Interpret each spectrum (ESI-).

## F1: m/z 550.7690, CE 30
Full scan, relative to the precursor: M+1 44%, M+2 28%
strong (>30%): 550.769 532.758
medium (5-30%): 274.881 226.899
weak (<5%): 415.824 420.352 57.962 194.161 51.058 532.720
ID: No annotation. RT 1169 s.

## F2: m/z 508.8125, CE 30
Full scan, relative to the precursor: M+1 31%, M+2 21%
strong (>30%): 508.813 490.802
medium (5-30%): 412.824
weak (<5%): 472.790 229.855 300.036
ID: Unknown. RT 1173 s.

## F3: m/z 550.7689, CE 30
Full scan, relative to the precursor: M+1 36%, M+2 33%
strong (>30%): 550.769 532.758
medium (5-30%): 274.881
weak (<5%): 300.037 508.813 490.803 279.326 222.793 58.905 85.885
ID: Unassigned. RT 1177 s.

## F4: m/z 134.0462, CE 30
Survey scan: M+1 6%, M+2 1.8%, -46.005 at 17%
strong (>30%): 134.046 [C5H4N5- precursor]
medium (5-30%): 107.035 [C4H3N4-]
weak (<5%): 92.024 [C4H2N3-] 106.887 85.036
ID: Ion formula C5H4N5-; adduct and structure open. (p = 0.92). RT 1221 s.

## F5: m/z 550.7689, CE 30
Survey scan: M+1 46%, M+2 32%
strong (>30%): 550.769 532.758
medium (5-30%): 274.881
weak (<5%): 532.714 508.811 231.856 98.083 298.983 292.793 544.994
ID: Not annotated. RT 1229 s.

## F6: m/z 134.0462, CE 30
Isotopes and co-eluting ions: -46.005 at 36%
strong (>30%): 134.046 [C5H4N5- precursor]
medium (5-30%): 107.035 [C4H3N4-]
weak (<5%): 92.024 [C4H2N3-] 95.049 55.058
ID: Ion formula C5H4N5-; adduct and structure open. (p = 1.00). RT 1230 s.

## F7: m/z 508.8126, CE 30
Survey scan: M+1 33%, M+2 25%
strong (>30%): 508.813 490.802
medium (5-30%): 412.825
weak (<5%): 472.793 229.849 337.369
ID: Not annotated. RT 1237 s.

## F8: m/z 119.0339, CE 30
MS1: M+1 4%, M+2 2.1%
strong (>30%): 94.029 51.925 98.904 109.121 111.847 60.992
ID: No confident match or formula. RT 1244 s.

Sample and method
Source: Mus musculus
MS platform: Thermo Q Exactive HF-X Orbitrap
Genotype: hepatic Pptc7 knockout
Treatment: fasting 18 h
Material: Liver
Method: HILIC negative mode
Extract: acetonitrile/methanol/water 4/4/2
This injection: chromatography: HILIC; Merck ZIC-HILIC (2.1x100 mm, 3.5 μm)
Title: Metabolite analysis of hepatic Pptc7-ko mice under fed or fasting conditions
